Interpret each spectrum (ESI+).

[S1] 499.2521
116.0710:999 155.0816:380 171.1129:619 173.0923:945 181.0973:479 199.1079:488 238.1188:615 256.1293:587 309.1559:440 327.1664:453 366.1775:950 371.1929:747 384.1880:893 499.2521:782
C21H35N6O8+; most likely C21H34N6O8 as [M+H]+. No structure assigned. Class: Polypeptides. Confidence 0.98. RT 59 s.
Assigned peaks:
- 116.0710 C5H10NO2+
- 155.0816 C7H11N2O2+
- 171.1129 C8H15N2O2+
- 173.0923 C7H13N2O3+
- 181.0973 C9H13N2O2+
- 199.1079 C9H15N2O3+
- 238.1188 C11H16N3O3+
- 256.1293 C11H18N3O4+
- 327.1664 C14H23N4O5+
- 366.1775 C16H24N5O5+
- 371.1929 C16H27N4O6+
- 384.1880 C16H26N5O6+
- 499.2521 precursor

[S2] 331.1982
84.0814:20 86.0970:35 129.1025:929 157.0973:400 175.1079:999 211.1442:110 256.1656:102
C14H27N4O5+; most likely C14H26N4O5 as [M+H]+. No structure assigned. Confidence 0.99. RT 59 s.
Chance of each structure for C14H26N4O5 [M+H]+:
- CC(C)C(NC(=O)CN)C(=O)NC(C(=O)NCC(=O)O)C(C)C (in silico), p=0.15
- other, p=0.85
Assigned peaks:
- 129.1025 C6H13N2O+
- 157.0973 C7H13N2O2+
- 175.1079 C7H15N2O3+
- 211.1442 C11H19N2O2+
- 256.1656 C12H22N3O3+

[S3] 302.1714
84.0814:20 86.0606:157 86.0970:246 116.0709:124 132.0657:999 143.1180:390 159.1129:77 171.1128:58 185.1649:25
C13H24N3O5+; most likely C13H23N3O5 as [M+H]+. No structure assigned. Class: Carboxylic acids and derivatives. Confidence 1.00. RT 61 s.
Chance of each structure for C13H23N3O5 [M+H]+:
- CC(C)CC(NC(=O)CN)C(=O)N1CC(O)CC1C(=O)O, p=0.27
- CCC(C)C(NC(=O)CN)C(=O)N1CC(O)CC1C(=O)O (in silico), p=0.06
- other, p=0.67
Assigned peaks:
- 86.0606 C4H8NO+
- 86.0970 C5H12N+
- 116.0709 C5H10NO2+
- 132.0657 C5H10NO3+
- 143.1180 C7H15N2O+
- 159.1129 C7H15N2O2+
- 171.1128 C8H15N2O2+

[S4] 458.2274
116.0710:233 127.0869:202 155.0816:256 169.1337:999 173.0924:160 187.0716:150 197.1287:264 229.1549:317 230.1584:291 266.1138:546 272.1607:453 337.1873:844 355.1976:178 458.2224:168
C19H32N5O8+; most likely C19H31N5O8 as [M+H]+. No structure assigned. Class: Polypeptides. Confidence 0.99. RT 62 s.
Chance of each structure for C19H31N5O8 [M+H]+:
- CC(C)C(NC(=O)C1CCCN1C(=O)CNC(=O)C(N)CCC(=O)O)C(=O)NCC(=O)O (in silico), p=0.18
- other, p=0.82
Assigned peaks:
- 116.0710 C5H10NO2+
- 127.0869 C6H11N2O+
- 155.0816 C7H11N2O2+
- 169.1337 C9H17N2O+
- 173.0924 C7H13N2O3+
- 187.0716 C7H11N2O4+
- 197.1287 C10H17N2O2+
- 229.1549 C11H21N2O3+
- 266.1138 C12H16N3O4+
- 272.1607 C12H22N3O4+
- 355.1976 C16H27N4O5+
- 458.2224 precursor

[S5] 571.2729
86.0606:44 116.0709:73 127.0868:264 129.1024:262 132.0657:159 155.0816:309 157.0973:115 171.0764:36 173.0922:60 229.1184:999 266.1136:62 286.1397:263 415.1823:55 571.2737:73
C24H39N6O10+; most likely C24H38N6O10 as [M+H]+. No structure assigned. Class: Polypeptides. Confidence 0.97. RT 63 s.
Assigned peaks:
- 86.0606 C4H8NO+
- 116.0709 C5H10NO2+
- 127.0868 C6H11N2O+
- 129.1024 C6H13N2O+
- 132.0657 C5H10NO3+
- 155.0816 C7H11N2O2+
- 157.0973 C7H13N2O2+
- 173.0922 C7H13N2O3+
- 229.1184 C10H17N2O4+
- 266.1136 C12H16N3O4+
- 286.1397 C12H20N3O5+
- 415.1823 C17H27N4O8+
- 571.2737 precursor

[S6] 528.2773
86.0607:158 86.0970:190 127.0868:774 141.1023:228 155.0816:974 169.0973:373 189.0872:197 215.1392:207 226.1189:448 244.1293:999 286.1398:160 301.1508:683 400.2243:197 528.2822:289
C22H38N7O8+; most likely C22H37N7O8 as [M+H]+. No structure assigned. Confidence 0.96. RT 63 s.
Assigned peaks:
- 86.0607 C4H8NO+
- 86.0970 C5H12N+
- 127.0868 C6H11N2O+
- 141.1023 C7H13N2O+
- 155.0816 C7H11N2O2+
- 169.0973 C8H13N2O2+
- 189.0872 C7H13N2O4+
- 215.1392 C10H19N2O3+
- 226.1189 C10H16N3O3+
- 244.1293 C10H18N3O4+
- 286.1398 C12H20N3O5+
- 301.1508 C12H21N4O5+
- 400.2243 C20H28N6O3+•
- 528.2822 precursor

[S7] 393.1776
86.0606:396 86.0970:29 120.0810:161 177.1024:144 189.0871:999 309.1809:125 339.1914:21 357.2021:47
C18H25N4O6+; most likely C18H24N4O6 as [M+H]+. No structure assigned. Class: Carboxylic acids and derivatives. Confidence 0.99. RT 65 s.
Chance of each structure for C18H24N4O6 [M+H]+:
- NC(Cc1ccccc1)C(=O)NCC(=O)N1CC(O)CC1C(=O)NCC(=O)O (in silico), p=0.19
- NCC(=O)NC(Cc1ccccc1)C(=O)N1CC(O)CC1C(=O)NCC(=O)O (in silico), p=0.03
- other, p=0.78
Assigned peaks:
- 86.0606 C4H8NO+
- 120.0810 C8H10N+
- 177.1024 C10H13N2O+
- 189.0871 C7H13N2O4+
- 309.1809 C16H25N2O4+

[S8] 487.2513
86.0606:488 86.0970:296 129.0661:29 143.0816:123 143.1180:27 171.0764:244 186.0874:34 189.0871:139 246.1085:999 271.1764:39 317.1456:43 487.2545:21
C20H35N6O8+; most likely C20H34N6O8 as [M+H]+. No structure assigned. Confidence 0.98. RT 67 s.
Assigned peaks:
- 86.0606 C4H8NO+
- 86.0970 C5H12N+
- 143.0816 C6H11N2O2+
- 171.0764 C7H11N2O3+
- 189.0871 C7H13N2O4+
- 246.1085 C9H16N3O5+
- 317.1456 C12H21N4O6+
- 487.2545 precursor

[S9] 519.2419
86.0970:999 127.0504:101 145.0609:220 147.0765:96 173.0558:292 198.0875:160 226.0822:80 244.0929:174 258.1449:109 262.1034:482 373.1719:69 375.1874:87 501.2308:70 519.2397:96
C20H35N6O10+; most likely C20H34N6O10 as [M+H]+. No structure assigned. Class: Polypeptides. Confidence 0.98. RT 69 s.
Assigned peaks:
- 86.0970 C5H12N+
- 127.0504 C5H7N2O2+
- 145.0609 C5H9N2O3+
- 147.0765 C5H11N2O3+
- 173.0558 C6H9N2O4+
- 198.0875 C8H12N3O3+
- 226.0822 C9H12N3O4+
- 244.0929 C9H14N3O5+
- 258.1449 C11H20N3O4+
- 262.1034 C9H16N3O6+
- 373.1719 C15H25N4O7+
- 375.1874 C15H27N4O7+
- 501.2308 C20H33N6O9+
- 519.2397 precursor

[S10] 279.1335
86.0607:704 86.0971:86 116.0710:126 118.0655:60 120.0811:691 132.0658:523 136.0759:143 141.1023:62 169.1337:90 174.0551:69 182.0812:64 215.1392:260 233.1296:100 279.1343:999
C14H19N2O4+; most likely C14H18N2O4 as [M+H]+. No structure assigned. Class: Carboxylic acids and derivatives. Confidence 0.99. RT 76 s.
Chance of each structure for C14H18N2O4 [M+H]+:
- NC(Cc1ccccc1)C(=O)N1CC(O)CC1C(=O)O, p=0.05
- O=C(O)C(Cc1ccccc1)NC(=O)C1CC(O)CN1 (in silico), p=0.05
- other, p=0.90
Assigned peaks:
- 86.0607 C4H8NO+
- 86.0971 C5H12N+
- 116.0710 C5H10NO2+
- 118.0655 C8H8N+
- 120.0811 C8H10N+
- 132.0658 C5H10NO3+
- 136.0759 C8H10NO+
- 141.1023 C7H13N2O+
- 174.0551 C10H8NO2+
- 182.0812 C9H12NO3+
- 233.1296 C13H17N2O2+
- 279.1343 precursor

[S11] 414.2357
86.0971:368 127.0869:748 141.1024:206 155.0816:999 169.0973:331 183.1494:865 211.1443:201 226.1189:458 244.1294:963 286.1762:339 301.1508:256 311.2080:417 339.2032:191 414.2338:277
C18H32N5O6+; most likely C18H31N5O6 as [M+H]+. No structure assigned. Class: Polypeptides. Confidence 0.97. RT 76 s.
Assigned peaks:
- 86.0971 C5H12N+
- 127.0869 C6H11N2O+
- 141.1024 C7H13N2O+
- 155.0816 C7H11N2O2+
- 169.0973 C8H13N2O2+
- 183.1494 C10H19N2O+
- 211.1443 C11H19N2O2+
- 226.1189 C10H16N3O3+
- 244.1294 C10H18N3O4+
- 286.1762 C13H24N3O4+
- 301.1508 C12H21N4O5+
- 311.2080 C15H27N4O3+
- 339.2032 C16H27N4O4+
- 414.2338 precursor

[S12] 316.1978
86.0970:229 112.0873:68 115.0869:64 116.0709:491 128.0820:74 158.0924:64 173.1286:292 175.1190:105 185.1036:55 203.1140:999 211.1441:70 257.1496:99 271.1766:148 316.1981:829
C13H26N5O4+; most likely C13H25N5O4 as [M+H]+. No structure assigned. Class: Carboxylic acids and derivatives. Confidence 0.97. RT 79 s.
Assigned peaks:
- 86.0970 C5H12N+
- 112.0873 C5H10N3+
- 115.0869 C5H11N2O+
- 116.0709 C5H10NO2+
- 128.0820 C5H10N3O+
- 158.0924 C6H12N3O2+
- 173.1286 C8H17N2O2+
- 175.1190 C6H15N4O2+
- 185.1036 C7H13N4O2+
- 203.1140 C7H15N4O3+
- 211.1441 C11H19N2O2+
- 257.1496 C12H21N2O4+
- 271.1766 C12H23N4O3+
- 316.1981 precursor

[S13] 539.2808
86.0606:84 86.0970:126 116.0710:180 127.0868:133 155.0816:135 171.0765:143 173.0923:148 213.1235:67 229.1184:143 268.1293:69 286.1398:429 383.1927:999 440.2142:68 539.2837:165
C24H39N6O8+; most likely C24H38N6O8 as [M+H]+. No structure assigned. Class: Polypeptides. Confidence 0.93. RT 82 s.
Chance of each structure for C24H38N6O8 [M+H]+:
- CC(C)C(N)C(=O)NCC(=O)N1CCCC1C(=O)N1CC(O)CC1C(=O)NCC(=O)N1CCCC1C(=O)O (in silico), p=0.19
- other, p=0.81
Assigned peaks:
- 86.0606 C4H8NO+
- 86.0970 C5H12N+
- 116.0710 C5H10NO2+
- 127.0868 C6H11N2O+
- 155.0816 C7H11N2O2+
- 171.0765 C7H11N2O3+
- 173.0923 C7H13N2O3+
- 213.1235 C10H17N2O3+
- 229.1184 C10H17N2O4+
- 268.1293 C12H18N3O4+
- 286.1398 C12H20N3O5+
- 383.1927 C17H27N4O6+
- 440.2142 C19H30N5O7+
- 539.2837 precursor

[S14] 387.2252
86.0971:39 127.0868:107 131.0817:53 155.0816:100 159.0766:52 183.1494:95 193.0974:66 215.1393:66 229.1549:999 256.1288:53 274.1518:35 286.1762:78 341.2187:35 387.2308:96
C17H31N4O6+; most likely C17H30N4O6 as [M+H]+. No structure assigned. Class: Polypeptides. Confidence 0.97. RT 84 s.
Chance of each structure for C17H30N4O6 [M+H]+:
- CCC(C)C(NC(=O)C1CCCN1C(=O)CNC(=O)C(N)C(C)O)C(=O)O (in silico), p=0.07
- CC(C)CC(NC(=O)C1CCCN1C(=O)CNC(=O)C(N)C(C)O)C(=O)O (in silico), p=0.06
- other, p=0.87
Assigned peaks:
- 127.0868 C6H11N2O+
- 131.0817 C5H11N2O2+
- 155.0816 C7H11N2O2+
- 159.0766 C6H11N2O3+
- 183.1494 C10H19N2O+
- 193.0974 C10H13N2O2+
- 215.1393 C10H19N2O3+
- 229.1549 C11H21N2O3+
- 256.1288 C11H18N3O4+
- 286.1762 C13H24N3O4+

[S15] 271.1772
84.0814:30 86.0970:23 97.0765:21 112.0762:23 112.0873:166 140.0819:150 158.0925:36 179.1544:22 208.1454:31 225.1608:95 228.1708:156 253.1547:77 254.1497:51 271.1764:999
C12H23N4O3+; most likely C12H22N4O3 as [M+H]+. No structure assigned. Class: Carboxylic acids and derivatives. Confidence 0.72. RT 91 s.
Assigned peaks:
- 84.0814 C5H10N+
- 86.0970 C5H12N+
- 97.0765 C5H9N2+
- 112.0762 C6H10NO+
- 112.0873 C5H10N3+
- 140.0819 C6H10N3O+
- 158.0925 C6H12N3O2+
- 179.1544 C11H19N2+
- 208.1454 C11H18N3O+
- 228.1708 C11H22N3O2+
- 254.1497 C12H20N3O3+
- 271.1764 precursor

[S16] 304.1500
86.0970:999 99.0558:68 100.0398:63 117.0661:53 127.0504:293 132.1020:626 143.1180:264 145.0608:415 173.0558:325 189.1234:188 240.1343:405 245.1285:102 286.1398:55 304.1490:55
C12H22N3O6+; most likely C12H21N3O6 as [M+H]+. No structure assigned. Class: Polypeptides. Confidence 1.00. RT 92 s.
Chance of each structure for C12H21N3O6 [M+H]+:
- Asp-Gly-Leu, CC(C)CC(NC(=O)CNC(=O)C(N)CC(=O)O)C(=O)O, p=0.17
- Asp-Gly-Ile, CCC(C)C(NC(=O)CNC(=O)C(N)CC(=O)O)C(=O)O, p=0.09
- other, p=0.74
Assigned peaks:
- 86.0970 C5H12N+
- 99.0558 C4H7N2O+
- 100.0398 C4H6NO2+
- 117.0661 C4H9N2O2+
- 127.0504 C5H7N2O2+
- 132.1020 C6H14NO2+
- 143.1180 C7H15N2O+
- 145.0608 C5H9N2O3+
- 173.0558 C6H9N2O4+
- 189.1234 C8H17N2O3+
- 240.1343 C11H18N3O3+
- 286.1398 C12H20N3O5+
- 304.1490 precursor

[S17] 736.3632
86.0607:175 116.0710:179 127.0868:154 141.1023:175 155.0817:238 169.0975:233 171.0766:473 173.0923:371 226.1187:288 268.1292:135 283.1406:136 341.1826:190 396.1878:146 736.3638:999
C32H50N9O11+; most likely C32H49N9O11 as [M+H]+. No structure assigned. Class: Polypeptides. Confidence 0.93. RT 104 s.
Assigned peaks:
- 86.0607 C4H8NO+
- 116.0710 C5H10NO2+
- 127.0868 C6H11N2O+
- 141.1023 C7H13N2O+
- 155.0817 C7H11N2O2+
- 169.0975 C8H13N2O2+
- 171.0766 C7H11N2O3+
- 173.0923 C7H13N2O3+
- 226.1187 C10H16N3O3+
- 268.1292 C12H18N3O4+
- 736.3638 precursor

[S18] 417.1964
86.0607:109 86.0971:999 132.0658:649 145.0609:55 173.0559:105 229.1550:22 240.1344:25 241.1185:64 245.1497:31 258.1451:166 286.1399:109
C17H29N4O8+; most likely C17H28N4O8 as [M+H]+. No structure assigned. Class: Carboxylic acids and derivatives. Confidence 1.00. RT 107 s.
Chance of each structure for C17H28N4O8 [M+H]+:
- CCC(C)C(NC(=O)C(CC(=O)O)NC(=O)CN)C(=O)N1CC(O)CC1C(=O)O (in silico), p=0.07
- CC(C)CC(NC(=O)CNC(=O)C(N)CC(=O)O)C(=O)N1CC(O)CC1C(=O)O (in silico), p=0.07
- CCC(C)C(NC(=O)CNC(=O)C(N)CC(=O)O)C(=O)N1CC(O)CC1C(=O)O (in silico), p=0.04
- other, p=0.82
Assigned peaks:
- 86.0607 C4H8NO+
- 86.0971 C5H12N+
- 132.0658 C5H10NO3+
- 145.0609 C5H9N2O3+
- 173.0559 C6H9N2O4+
- 241.1185 C11H17N2O4+
- 258.1451 C11H20N3O4+
- 286.1399 C12H20N3O5+

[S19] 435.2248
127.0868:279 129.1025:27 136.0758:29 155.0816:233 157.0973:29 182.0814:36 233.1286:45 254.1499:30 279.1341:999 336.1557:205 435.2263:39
C21H31N4O6+; most likely C21H30N4O6 as [M+H]+. No structure assigned. Class: Polypeptides. Confidence 1.00. RT 118 s.
Chance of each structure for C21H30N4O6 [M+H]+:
- CC(C)C(N)C(=O)NCC(=O)N1CCCC1C(=O)NC(Cc1ccc(O)cc1)C(=O)O (in silico), p=0.22
- other, p=0.78
Assigned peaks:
- 127.0868 C6H11N2O+
- 155.0816 C7H11N2O2+
- 233.1286 C13H17N2O2+
- 279.1341 C14H19N2O4+
- 336.1557 C16H22N3O5+
- 435.2263 precursor

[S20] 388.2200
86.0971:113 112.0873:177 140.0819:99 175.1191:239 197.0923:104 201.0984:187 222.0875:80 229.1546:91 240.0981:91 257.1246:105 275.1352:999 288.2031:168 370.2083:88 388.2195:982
C16H30N5O6+; most likely C16H29N5O6 as [M+H]+. No structure assigned. Class: Carboxylic acids and derivatives. Confidence 1.00. RT 119 s.
Assigned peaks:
- 86.0971 C5H12N+
- 112.0873 C5H10N3+
- 140.0819 C6H10N3O+
- 175.1191 C6H15N4O2+
- 197.0923 C9H13N2O3+
- 201.0984 C7H13N4O3+
- 229.1546 C11H21N2O3+
- 240.0981 C10H14N3O4+
- 257.1246 C10H17N4O4+
- 275.1352 C10H19N4O5+
- 288.2031 C12H26N5O3+
- 370.2083 C16H28N5O5+
- 388.2195 precursor

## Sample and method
Sample origin: Alteromonas
MS platform: Q Exactive
This injection: genotype: wild type; medium: iron-free medium; extract: PPL SPE, acidified to pH 2
Dataset: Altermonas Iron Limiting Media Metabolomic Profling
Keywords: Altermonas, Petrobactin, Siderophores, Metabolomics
